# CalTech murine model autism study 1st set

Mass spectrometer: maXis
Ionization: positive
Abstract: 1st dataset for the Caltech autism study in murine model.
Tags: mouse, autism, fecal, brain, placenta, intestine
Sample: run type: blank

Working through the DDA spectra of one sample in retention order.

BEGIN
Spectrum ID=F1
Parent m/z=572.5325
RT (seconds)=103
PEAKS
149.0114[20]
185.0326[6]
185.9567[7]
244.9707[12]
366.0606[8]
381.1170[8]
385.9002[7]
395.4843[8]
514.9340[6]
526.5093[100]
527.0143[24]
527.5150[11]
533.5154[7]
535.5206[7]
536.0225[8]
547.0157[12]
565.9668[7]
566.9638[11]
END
No annotation.

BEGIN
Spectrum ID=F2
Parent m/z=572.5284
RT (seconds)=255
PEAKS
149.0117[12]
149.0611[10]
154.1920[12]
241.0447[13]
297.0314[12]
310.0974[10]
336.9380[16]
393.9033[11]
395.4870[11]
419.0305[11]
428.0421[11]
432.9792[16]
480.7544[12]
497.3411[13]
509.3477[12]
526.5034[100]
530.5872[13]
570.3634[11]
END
Not annotated.

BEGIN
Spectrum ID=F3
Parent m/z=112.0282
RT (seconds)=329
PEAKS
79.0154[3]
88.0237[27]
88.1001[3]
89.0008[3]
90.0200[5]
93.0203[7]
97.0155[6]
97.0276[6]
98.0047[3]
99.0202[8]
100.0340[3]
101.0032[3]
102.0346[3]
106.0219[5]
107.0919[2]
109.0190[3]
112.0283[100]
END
No annotation.

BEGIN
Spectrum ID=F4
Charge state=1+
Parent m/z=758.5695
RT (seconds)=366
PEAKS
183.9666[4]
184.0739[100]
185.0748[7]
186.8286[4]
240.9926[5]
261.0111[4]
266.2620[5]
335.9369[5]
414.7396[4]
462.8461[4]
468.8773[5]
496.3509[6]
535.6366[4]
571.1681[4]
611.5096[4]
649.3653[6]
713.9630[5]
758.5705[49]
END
PC 34:2, C42H80NO8P, [M+H]+; phosphatidylcholine by its class-specific fragments.

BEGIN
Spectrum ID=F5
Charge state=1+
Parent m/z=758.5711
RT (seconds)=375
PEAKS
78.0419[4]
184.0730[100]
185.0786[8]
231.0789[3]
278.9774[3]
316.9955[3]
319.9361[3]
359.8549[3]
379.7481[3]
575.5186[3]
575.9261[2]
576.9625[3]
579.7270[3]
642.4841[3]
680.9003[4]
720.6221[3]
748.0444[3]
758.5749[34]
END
Level 3: PC 34:2 | C42H80NO8P | [M+H]+. Only the total of carbons and double bonds is known.

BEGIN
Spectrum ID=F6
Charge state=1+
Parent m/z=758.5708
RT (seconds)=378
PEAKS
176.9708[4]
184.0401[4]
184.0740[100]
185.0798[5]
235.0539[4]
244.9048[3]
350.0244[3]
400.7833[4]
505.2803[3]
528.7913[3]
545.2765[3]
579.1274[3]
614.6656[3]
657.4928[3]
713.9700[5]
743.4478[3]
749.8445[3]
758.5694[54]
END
PC 34:2, C42H80NO8P, [M+H]+; phosphatidylcholine by its class-specific fragments.

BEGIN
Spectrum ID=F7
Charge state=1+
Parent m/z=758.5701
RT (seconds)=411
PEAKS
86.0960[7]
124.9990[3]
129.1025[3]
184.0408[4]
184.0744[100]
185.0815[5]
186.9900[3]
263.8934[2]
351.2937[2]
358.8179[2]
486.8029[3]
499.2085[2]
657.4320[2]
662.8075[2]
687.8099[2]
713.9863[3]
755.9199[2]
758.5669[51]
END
Assigned ions: 185.0815 C9H13O4+, 184.0744 C12H10NO+, 86.0960 C5H12N+. Fragments are those of a phosphatidylcholine. Mass fits PC 34:2, C42H80NO8P, as [M+H]+.

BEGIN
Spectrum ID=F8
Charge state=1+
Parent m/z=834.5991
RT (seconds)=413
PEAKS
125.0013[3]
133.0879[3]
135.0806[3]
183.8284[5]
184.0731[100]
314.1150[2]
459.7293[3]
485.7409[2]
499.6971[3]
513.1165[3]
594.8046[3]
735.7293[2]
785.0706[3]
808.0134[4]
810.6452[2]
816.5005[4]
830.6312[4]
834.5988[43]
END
PC 40:6, C48H84NO8P, [M+H]+; phosphatidylcholine by its class-specific fragments.

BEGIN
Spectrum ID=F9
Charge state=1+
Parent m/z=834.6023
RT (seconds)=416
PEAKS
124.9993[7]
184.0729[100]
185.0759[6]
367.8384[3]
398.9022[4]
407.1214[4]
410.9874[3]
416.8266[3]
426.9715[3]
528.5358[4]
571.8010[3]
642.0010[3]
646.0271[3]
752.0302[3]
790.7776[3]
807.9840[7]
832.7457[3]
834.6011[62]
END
[M+H]+ of PC 40:6, C48H84NO8P (rule-based lipid annotation).

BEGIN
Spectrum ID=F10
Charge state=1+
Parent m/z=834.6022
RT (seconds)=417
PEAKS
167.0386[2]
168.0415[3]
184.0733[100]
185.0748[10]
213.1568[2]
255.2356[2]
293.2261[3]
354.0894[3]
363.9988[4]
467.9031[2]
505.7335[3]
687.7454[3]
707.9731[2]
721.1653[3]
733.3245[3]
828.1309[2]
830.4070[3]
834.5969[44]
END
Level 3: PC 40:6 | C48H84NO8P | [M+H]+.

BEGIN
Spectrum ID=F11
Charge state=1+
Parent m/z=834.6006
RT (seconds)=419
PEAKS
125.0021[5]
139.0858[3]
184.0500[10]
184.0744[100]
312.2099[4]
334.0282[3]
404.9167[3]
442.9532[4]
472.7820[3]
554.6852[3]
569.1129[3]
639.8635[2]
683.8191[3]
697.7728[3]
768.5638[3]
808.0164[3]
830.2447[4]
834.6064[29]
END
PC 40:6, C48H84NO8P, [M+H]+; phosphatidylcholine by its class-specific fragments.

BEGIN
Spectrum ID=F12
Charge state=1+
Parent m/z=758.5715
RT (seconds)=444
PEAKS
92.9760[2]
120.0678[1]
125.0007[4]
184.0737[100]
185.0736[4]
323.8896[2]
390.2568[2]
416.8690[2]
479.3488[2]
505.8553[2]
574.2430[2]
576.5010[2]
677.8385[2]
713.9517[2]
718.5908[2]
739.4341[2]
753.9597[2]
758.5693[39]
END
Level 3: PC 34:2 | C42H80NO8P | [M+H]+.

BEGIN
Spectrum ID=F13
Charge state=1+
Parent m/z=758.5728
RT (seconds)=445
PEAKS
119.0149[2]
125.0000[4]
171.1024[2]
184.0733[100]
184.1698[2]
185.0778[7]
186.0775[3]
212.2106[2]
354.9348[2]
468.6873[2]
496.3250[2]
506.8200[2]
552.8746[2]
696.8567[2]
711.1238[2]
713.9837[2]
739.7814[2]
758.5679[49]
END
Main product ions: 184.0733 C5H15NO4P+, 125.0000 C2H6O4P+. Lipid: PC 34:2 (C42H80NO8P, [M+H]+).

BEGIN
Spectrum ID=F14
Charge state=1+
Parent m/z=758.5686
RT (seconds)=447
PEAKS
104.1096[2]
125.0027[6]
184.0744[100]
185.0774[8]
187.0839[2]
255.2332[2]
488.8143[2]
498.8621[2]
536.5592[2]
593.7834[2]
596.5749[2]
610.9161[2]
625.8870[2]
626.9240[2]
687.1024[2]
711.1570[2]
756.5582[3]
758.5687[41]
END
phosphatidylcholine; PC 34:2; C42H80NO8P; [M+H]+.

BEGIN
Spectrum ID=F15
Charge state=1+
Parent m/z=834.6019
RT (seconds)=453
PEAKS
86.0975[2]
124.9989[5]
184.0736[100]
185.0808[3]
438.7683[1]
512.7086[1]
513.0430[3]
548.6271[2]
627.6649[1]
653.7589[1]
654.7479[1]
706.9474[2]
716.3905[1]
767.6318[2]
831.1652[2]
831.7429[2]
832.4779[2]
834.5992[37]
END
phosphatidylcholine; PC 40:6; C48H84NO8P; [M+H]+.

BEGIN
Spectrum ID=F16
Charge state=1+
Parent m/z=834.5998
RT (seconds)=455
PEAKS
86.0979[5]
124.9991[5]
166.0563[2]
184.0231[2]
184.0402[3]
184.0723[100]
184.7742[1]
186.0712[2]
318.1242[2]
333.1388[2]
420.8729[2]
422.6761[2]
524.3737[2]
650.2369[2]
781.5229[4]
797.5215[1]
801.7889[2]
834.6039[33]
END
Fragment formulas: 184.0723 C5H15NO4P+, 124.9991 C2H6O4P+. Level 3: PC 40:6 | C48H84NO8P | [M+H]+. Only the total of carbons and double bonds is known.

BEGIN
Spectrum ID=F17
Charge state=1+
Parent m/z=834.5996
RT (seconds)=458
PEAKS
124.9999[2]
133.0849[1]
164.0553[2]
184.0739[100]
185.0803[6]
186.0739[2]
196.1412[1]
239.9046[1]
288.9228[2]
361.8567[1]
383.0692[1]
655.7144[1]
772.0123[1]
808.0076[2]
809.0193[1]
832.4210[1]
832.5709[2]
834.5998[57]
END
PC 40:6, C48H84NO8P, [M+H]+; phosphatidylcholine by its class-specific fragments.

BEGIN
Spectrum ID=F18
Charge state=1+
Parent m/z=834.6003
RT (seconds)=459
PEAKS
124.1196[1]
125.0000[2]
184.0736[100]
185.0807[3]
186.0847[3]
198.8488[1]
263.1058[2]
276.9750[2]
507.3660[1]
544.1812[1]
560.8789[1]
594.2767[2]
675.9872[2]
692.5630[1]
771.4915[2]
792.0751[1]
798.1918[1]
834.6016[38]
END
phosphatidylcholine; PC 40:6; C48H84NO8P; [M+H]+.

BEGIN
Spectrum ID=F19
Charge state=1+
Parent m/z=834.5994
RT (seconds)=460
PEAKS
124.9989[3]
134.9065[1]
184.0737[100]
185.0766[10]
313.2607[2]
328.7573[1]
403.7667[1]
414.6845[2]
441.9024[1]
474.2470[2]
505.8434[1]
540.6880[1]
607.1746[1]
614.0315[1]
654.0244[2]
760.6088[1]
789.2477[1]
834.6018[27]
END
Fragments are those of a phosphatidylcholine. Mass fits PC 40:6, C48H84NO8P, as [M+H]+.

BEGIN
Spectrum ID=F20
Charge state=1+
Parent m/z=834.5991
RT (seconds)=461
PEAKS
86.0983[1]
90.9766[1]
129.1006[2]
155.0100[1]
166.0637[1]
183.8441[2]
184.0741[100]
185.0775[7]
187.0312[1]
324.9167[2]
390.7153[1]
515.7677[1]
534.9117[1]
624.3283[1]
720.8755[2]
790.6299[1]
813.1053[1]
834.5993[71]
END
phosphatidylcholine; PC 40:6; C48H84NO8P; [M+H]+.
